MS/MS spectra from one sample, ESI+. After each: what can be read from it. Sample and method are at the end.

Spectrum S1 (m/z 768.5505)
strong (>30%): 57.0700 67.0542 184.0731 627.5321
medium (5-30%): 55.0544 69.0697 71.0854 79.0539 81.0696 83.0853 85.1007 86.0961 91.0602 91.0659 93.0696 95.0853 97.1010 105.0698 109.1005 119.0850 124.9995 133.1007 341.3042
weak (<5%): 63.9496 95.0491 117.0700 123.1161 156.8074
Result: Ion formula C43H79NO8P+; adduct and structure open. (p = 0.97). Retention 478 s.
Annotated peaks: 627.5321 C41H71O4+; 341.3042 C21H41O3+; 133.1007 C10H13+; 124.9995 C2H6O4P+; 123.1161 C9H15+; 119.0850 C9H11+; 117.0700 C9H9+; 109.1005 C8H13+; 105.0698 C8H9+; 97.1010 C7H13+; 95.0853 C7H11+; 95.0491 C6H7O+; 93.0696 C7H9+; 86.0961 C5H12N+; 85.1007 C6H13+; 83.0853 C6H11+; 81.0696 C6H9+; 79.0539 C6H7+; 71.0854 C5H11+; 69.0697 C5H9+; 67.0542 C5H7+; 57.0700 C4H9+; 55.0544 C4H7+

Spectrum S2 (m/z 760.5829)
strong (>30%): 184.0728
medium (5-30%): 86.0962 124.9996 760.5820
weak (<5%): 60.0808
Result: Fragments are those of a phosphatidylcholine. Mass fits PC 34:1, C42H82NO8P, as [M+H]+. Only the total of carbons and double bonds is known. Retention 479 s.
Annotated peaks: 760.5820 C42H83NO8P+ (precursor); 184.0728 C5H15NO4P+; 124.9996 C2H6O4P+; 86.0962 C5H12N+; 60.0808 C3H10N+

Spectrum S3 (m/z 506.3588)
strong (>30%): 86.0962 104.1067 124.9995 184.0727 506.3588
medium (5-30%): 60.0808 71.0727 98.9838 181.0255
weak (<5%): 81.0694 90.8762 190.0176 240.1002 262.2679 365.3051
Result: Ion C26H53NO6P+, likely [M+H]+ of C26H52NO6P; structure open. (p = 0.94). Retention 478 s.
Annotated peaks: 506.3588 C26H53NO6P+ (precursor); 184.0727 C5H15NO4P+; 181.0255 C5H10O5P+; 124.9995 C2H6O4P+; 104.1067 C5H14NO+; 98.9838 H4O4P+; 86.0962 C5H12N+; 81.0694 C6H9+; 60.0808 C3H10N+

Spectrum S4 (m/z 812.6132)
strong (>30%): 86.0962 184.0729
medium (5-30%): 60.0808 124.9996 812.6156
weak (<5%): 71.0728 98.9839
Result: phosphatidylcholine; PC 38:3; C46H86NO8P; [M+H]+. Retention 477 s.
Annotated peaks: 812.6156 C46H87NO8P+ (precursor); 184.0729 C5H15NO4P+; 124.9996 C2H6O4P+; 86.0962 C5H12N+; 60.0808 C3H10N+

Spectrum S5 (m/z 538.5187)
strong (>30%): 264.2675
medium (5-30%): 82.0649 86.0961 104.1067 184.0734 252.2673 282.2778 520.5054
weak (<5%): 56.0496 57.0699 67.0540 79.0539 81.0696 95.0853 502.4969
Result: ceramide; Cer 18:1;O2/16:0; C34H67NO3; [M+H]+. Double-bond positions are not determined. Retention 476 s.
Annotated peaks: 520.5054 C34H66NO2+; 282.2778 C18H36NO+; 264.2675 C18H34N+; 252.2673 C17H34N+; 95.0853 C7H11+; 82.0649 C5H8N+; 81.0696 C6H9+; 79.0539 C6H7+; 67.0540 C5H7+; 57.0699 C4H9+

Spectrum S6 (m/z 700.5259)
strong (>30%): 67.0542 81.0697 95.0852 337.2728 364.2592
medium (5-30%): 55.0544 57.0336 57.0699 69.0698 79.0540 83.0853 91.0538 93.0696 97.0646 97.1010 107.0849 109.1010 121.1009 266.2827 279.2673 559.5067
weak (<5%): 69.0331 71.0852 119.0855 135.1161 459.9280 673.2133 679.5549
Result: Ion C39H75NO7P+, likely [M+H]+ of C39H74NO7P; structure open. (p = 0.99). Retention 477 s.
Annotated peaks: 559.5067 C37H67O3+; 337.2728 C21H37O3+; 279.2673 C19H35O+; 266.2827 C18H36N+; 121.1009 C9H13+; 119.0855 C9H11+; 109.1010 C8H13+; 107.0849 C8H11+; 97.1010 C7H13+; 97.0646 C6H9O+; 95.0852 C7H11+; 93.0696 C7H9+; 91.0538 C7H7+; 83.0853 C6H11+; 81.0697 C6H9+; 79.0540 C6H7+; 71.0852 C5H11+; 69.0698 C5H9+; 69.0331 C4H5O+; 67.0542 C5H7+; 57.0699 C4H9+; 57.0336 C3H5O+; 55.0544 C4H7+

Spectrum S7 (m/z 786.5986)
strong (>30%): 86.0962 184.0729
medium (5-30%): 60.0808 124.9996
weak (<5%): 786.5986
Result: phosphatidylcholine; PC 36:2; C44H84NO8P; [M+H]+. Retention 479 s.
Annotated peaks: 786.5986 C44H85NO8P+ (precursor); 184.0729 C5H15NO4P+; 124.9996 C2H6O4P+; 86.0962 C5H12N+; 60.0808 C3H10N+

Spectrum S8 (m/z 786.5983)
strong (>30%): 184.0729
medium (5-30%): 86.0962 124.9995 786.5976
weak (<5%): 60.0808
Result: Level 3: PC 36:2 | C44H84NO8P | [M+H]+. Only the total of carbons and double bonds is known. Retention 475 s.
Annotated peaks: 786.5976 C44H85NO8P+ (precursor); 184.0729 C5H15NO4P+; 124.9995 C2H6O4P+; 86.0962 C5H12N+; 60.0808 C3H10N+

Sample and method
Organism: Homo sapiens
Instrument: Q Exactive
Clinical group: cystic fibrosis
Treatment: before Trikafta
Data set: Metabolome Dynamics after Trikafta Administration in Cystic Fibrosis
Keywords: Cystic fibrosis, TRIKAFTA
Repository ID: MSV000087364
